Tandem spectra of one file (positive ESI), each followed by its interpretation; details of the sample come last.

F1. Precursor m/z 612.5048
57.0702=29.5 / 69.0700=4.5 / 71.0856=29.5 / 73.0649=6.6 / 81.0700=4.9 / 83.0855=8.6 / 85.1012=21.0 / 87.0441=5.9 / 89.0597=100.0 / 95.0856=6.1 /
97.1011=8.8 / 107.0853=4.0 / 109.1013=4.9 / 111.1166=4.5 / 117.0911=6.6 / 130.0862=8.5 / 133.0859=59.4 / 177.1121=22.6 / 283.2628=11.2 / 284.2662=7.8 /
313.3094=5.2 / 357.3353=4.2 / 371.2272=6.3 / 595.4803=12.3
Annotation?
Likely formula C32H66O9 ([M+NH4]+, ion C32H70NO9+). Estimated probability 0.93. It comes off at 8.7 min.
Ranked candidates for C32H66O9 [M+NH4]+: CCCCCCCCCCCCCCCCOCCOCCOCCOCCOCCOCCOCCOCCO: 0.43; not listed: 0.57
Peaks: 371.2272: C16H35O9+; 313.3094: C20H41O2+; 283.2628: C18H35O2+; 117.0911: C6H13O2+; 111.1166: C8H15+; 109.1013: C8H13+; 107.0853: C8H11+; 97.1011: C7H13+; 95.0856: C7H11+; 87.0441: C4H7O2+; 85.1012: C6H13+; 83.0855: C6H11+; 81.0700: C6H9+; 73.0649: C4H9O+; 71.0856: C5H11+; 69.0700: C5H9+; 57.0702: C4H9+

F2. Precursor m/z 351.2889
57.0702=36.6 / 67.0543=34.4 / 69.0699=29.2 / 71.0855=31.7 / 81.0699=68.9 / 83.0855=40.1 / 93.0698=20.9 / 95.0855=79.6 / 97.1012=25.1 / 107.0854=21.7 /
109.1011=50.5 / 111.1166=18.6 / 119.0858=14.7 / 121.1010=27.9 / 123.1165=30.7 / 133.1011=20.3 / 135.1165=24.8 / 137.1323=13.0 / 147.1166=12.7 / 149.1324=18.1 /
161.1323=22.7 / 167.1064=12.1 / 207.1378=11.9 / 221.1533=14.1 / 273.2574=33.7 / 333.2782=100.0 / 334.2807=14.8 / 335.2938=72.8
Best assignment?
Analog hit: FA 18:2 | [M+H]+ | delta +70.0419 | +C4H6O. So [M+H]+ of C22H38O3. Treat the relationship as a lead only. It comes off at 7.9 min.
Peaks: 333.2782: C22H37O2+ (loss of H2O); 221.1533: C14H21O2+ (loss of C8H18O); 207.1378: C13H19O2+ (loss of C9H20O); 167.1064: C10H15O2+ (loss of C12H24O); 161.1323: C12H17+ (loss of C10H22O3); 149.1324: C11H17+; 147.1166: C11H15+; 137.1323: C10H17+; 135.1165: C10H15+; 133.1011: C10H13+; 123.1165: C9H15+; 121.1010: C9H13+; 119.0858: C9H11+; 111.1166: C8H15+; 109.1011: C8H13+; 107.0854: C8H11+; 97.1012: C7H13+; 95.0855: C7H11+; 93.0698: C7H9+; 83.0855: C6H11+; 81.0699: C6H9+; 71.0855: C5H11+; 69.0699: C5H9+; 67.0543: C5H7+; 57.0702: C4H9+

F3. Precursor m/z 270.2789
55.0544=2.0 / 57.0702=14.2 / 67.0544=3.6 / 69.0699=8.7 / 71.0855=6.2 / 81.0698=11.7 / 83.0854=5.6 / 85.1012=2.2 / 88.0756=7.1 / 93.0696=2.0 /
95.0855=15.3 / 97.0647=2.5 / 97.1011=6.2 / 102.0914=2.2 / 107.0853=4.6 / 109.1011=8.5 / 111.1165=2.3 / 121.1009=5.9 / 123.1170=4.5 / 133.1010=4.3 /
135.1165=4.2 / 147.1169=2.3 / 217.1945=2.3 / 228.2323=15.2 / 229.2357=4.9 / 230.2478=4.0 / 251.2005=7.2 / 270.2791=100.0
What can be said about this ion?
Composition C17H36NO+; not identified further. Estimated probability 0.94. It comes off at 8.1 min.
Peaks: 270.2791: C17H36NO+ precursor; 230.2478: C14H32NO+ (loss of C3H4); 228.2323: C14H30NO+ (loss of C3H6); 135.1165: C10H15+ (loss of C7H21NO); 123.1170: C9H15+ (loss of C8H21NO); 121.1009: C9H13+ (loss of C8H23NO); 111.1165: C8H15+ (loss of C9H21NO); 109.1011: C8H13+ (loss of C9H23NO); 107.0853: C8H11+ (loss of C9H25NO); 102.0914: C5H12NO+ (loss of C12H24); 97.1011: C7H13+ (loss of C10H23NO); 97.0647: C6H9O+ (loss of C11H27N); 95.0855: C7H11+ (loss of C10H25NO); 93.0696: C7H9+ (loss of C10H27NO); 88.0756: C4H10NO+ (loss of C13H26); 85.1012: C6H13+ (loss of C11H23NO); 83.0854: C6H11+ (loss of C11H25NO); 81.0698: C6H9+ (loss of C11H27NO); 71.0855: C5H11+ (loss of C12H25NO); 69.0699: C5H9+; 67.0544: C5H7+; 57.0702: C4H9+; 55.0544: C4H7+

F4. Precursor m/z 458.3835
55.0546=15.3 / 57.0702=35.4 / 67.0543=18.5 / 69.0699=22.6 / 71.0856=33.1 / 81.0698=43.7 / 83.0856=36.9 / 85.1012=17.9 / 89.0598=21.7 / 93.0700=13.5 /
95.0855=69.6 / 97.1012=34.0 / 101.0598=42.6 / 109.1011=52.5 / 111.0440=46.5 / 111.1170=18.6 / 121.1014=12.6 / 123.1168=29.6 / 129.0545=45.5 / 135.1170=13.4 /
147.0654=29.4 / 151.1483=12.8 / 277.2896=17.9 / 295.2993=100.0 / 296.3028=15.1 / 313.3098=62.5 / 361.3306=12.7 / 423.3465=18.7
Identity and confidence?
Composition C26H52NO5+; not identified further. Estimated probability 0.95. It comes off at 8.5 min.
Peaks: 423.3465: C26H47O4+ (loss of H2O + NH3); 361.3306: C21H45O4+ (loss of C5H7NO); 313.3098: C20H41O2+ (loss of C6H11NO3); 295.2993: C20H39O+ (loss of C6H13NO4); 277.2896: C20H37+ (loss of C6H15NO5); 151.1483: C11H19+; 147.0654: C6H11O4+; 135.1170: C10H15+; 129.0545: C6H9O3+; 123.1168: C9H15+; 121.1014: C9H13+; 111.1170: C8H15+; 111.0440: C6H7O2+; 109.1011: C8H13+; 101.0598: C5H9O2+; 97.1012: C7H13+; 95.0855: C7H11+; 93.0700: C7H9+; 85.1012: C6H13+; 83.0856: C6H11+; 81.0698: C6H9+; 71.0856: C5H11+; 69.0699: C5H9+; 67.0543: C5H7+; 57.0702: C4H9+; 55.0546: C4H7+

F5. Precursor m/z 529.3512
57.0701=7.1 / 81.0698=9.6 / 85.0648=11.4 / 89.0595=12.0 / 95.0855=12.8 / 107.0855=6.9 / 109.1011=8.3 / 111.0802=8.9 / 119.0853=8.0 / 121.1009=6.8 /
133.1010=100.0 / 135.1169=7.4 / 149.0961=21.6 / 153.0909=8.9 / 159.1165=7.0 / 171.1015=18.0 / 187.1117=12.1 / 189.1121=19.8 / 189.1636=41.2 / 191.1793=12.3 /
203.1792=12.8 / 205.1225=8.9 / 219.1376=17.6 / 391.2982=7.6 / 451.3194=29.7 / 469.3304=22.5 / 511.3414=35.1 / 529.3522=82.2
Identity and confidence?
The ion is best explained as C32H49O6+. It comes off at 7.6 min.
Peaks: 529.3522: C32H49O6+ precursor; 511.3414: C32H47O5+ (loss of H2O); 469.3304: C30H45O4+ (loss of C2H4O2); 451.3194: C30H43O3+ (loss of C2H6O3); 391.2982: C28H39O+ (loss of C4H10O5); 219.1376: C14H19O2+; 205.1225: C13H17O2+; 203.1792: C15H23+; 191.1793: C14H23+; 189.1636: C14H21+; 189.1121: C9H17O4+; 187.1117: C13H15O+; 171.1015: C9H15O3+; 159.1165: C12H15+; 153.0909: C9H13O2+; 149.0961: C10H13O+; 135.1169: C10H15+; 133.1010: C10H13+; 121.1009: C9H13+; 119.0853: C9H11+; 111.0802: C7H11O+; 109.1011: C8H13+; 107.0855: C8H11+; 95.0855: C7H11+; 85.0648: C5H9O+; 81.0698: C6H9+; 57.0701: C4H9+

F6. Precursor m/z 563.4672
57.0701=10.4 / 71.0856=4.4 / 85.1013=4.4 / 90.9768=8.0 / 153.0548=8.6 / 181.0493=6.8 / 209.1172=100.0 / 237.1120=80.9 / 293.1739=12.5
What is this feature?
Composition C35H63O5+; not identified further. Estimated probability 0.98. It comes off at 11.0 min.
Peaks: 293.1739: C17H25O4+; 237.1120: C13H17O4+; 209.1172: C12H17O3+; 181.0493: C9H9O4+; 153.0548: C8H9O3+; 85.1013: C6H13+; 71.0856: C5H11+; 57.0701: C4H9+

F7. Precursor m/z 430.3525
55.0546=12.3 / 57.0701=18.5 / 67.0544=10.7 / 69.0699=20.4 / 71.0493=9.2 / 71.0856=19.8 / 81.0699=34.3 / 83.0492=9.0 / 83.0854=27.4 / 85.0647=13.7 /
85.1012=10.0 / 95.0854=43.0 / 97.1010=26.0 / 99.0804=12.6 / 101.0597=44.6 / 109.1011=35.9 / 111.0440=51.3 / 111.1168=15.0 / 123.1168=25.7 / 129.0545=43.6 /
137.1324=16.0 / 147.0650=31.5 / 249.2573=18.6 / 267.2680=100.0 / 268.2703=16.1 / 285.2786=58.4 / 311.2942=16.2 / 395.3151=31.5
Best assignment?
Composition C24H48NO5+; not identified further. Estimated probability 0.97. It comes off at 7.9 min.
Peaks: 395.3151: C24H43O4+ (loss of H2O + NH3); 311.2942: C20H39O2+ (loss of C4H9NO3); 285.2786: C18H37O2+ (loss of C6H11NO3); 267.2680: C18H35O+ (loss of C6H13NO4); 249.2573: C18H33+ (loss of C6H15NO5); 147.0650: C6H11O4+; 137.1324: C10H17+; 129.0545: C6H9O3+; 123.1168: C9H15+; 111.1168: C8H15+; 111.0440: C6H7O2+; 109.1011: C8H13+; 101.0597: C5H9O2+; 99.0804: C6H11O+; 97.1010: C7H13+; 95.0854: C7H11+; 85.1012: C6H13+; 85.0647: C5H9O+; 83.0854: C6H11+; 83.0492: C5H7O+; 81.0699: C6H9+; 71.0856: C5H11+; 71.0493: C4H7O+; 69.0699: C5H9+; 67.0544: C5H7+; 57.0701: C4H9+; 55.0546: C4H7+

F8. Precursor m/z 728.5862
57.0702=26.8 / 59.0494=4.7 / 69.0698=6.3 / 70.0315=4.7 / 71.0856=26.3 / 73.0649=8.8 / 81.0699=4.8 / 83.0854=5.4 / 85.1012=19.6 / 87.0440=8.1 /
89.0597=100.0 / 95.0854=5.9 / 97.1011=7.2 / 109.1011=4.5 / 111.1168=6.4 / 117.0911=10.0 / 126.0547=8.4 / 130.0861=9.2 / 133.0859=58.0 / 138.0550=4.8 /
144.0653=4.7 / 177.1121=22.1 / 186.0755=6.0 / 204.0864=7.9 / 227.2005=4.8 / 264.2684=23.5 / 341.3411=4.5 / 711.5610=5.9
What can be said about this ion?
Composition C38H82NO11+; not identified further. Likely class: Organooxygen compounds. Estimated probability 0.94. It comes off at 9.3 min.
Peaks: 711.5610: C38H79O11+ (loss of NH3); 341.3411: C22H45O2+; 264.2684: C18H34N+; 227.2005: C14H27O2+; 204.0864: C8H14NO5+; 186.0755: C8H12NO4+; 117.0911: C6H13O2+; 111.1168: C8H15+; 109.1011: C8H13+; 97.1011: C7H13+; 95.0854: C7H11+; 87.0440: C4H7O2+; 85.1012: C6H13+; 83.0854: C6H11+; 81.0699: C6H9+; 73.0649: C4H9O+; 71.0856: C5H11+; 69.0698: C5H9+; 59.0494: C3H7O+; 57.0702: C4H9+

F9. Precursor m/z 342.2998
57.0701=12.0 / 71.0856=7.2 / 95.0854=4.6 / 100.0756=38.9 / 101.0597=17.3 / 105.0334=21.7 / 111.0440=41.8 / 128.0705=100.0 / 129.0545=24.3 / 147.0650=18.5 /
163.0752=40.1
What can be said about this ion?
Likely formula C20H39NO3 ([M+H]+, ion C20H40NO3+). Likely class: Fatty Acyls. Estimated probability 0.94. It comes off at 8.0 min.
Ranked candidates for C20H39NO3 [M+H]+: CCCCCCCCCCCCCCOC(=O)CCCCC(N)=O (in silico): 0.07; CCCCCCCCCCCCCCNC(=O)CCCCC(=O)O (in silico): 0.03; not listed: 0.90
Peaks: 129.0545: C6H9O3+; 128.0705: C6H10NO2+; 111.0440: C6H7O2+; 105.0334: C7H5O+; 101.0597: C5H9O2+; 100.0756: C5H10NO+; 95.0854: C7H11+; 71.0856: C5H11+; 57.0701: C4H9+

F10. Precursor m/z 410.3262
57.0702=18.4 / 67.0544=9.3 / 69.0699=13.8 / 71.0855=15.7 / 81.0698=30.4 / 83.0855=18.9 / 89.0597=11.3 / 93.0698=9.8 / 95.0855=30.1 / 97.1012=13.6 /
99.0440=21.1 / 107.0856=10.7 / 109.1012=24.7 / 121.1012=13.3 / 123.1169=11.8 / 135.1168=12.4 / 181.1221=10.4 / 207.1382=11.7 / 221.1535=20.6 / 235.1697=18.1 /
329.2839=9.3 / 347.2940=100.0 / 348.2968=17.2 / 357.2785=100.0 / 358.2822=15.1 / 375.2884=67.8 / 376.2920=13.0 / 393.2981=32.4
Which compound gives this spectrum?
Likely formula C24H40O4 ([M+NH4]+, ion C24H44NO4+). Estimated probability 0.99. It comes off at 7.8 min.
Peaks: 375.2884: C24H39O3+ (loss of H2O + NH3); 357.2785: C24H37O2+ (loss of 2 H2O + NH3); 347.2940: C23H39O2+ (loss of CH5NO2); 329.2839: C23H37O+ (loss of CH7NO3); 235.1697: C15H23O2+ (loss of C9H21NO2); 221.1535: C14H21O2+ (loss of C10H23NO2); 207.1382: C13H19O2+; 181.1221: C11H17O2+; 135.1168: C10H15+; 123.1169: C9H15+; 121.1012: C9H13+; 109.1012: C8H13+; 107.0856: C8H11+; 99.0440: C5H7O2+; 97.1012: C7H13+; 95.0855: C7H11+; 93.0698: C7H9+; 83.0855: C6H11+; 81.0698: C6H9+; 71.0855: C5H11+; 69.0699: C5H9+; 67.0544: C5H7+; 57.0702: C4H9+

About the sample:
Source given for the study: built environment
Mass spectrometer: Q Exactive
This injection: method: C18 positive ESI Q Exactive Plus; setting: research building; material: plastic surface swab; surface location: 1st floor directory by grand staircase; extract: 50% ethanol
Data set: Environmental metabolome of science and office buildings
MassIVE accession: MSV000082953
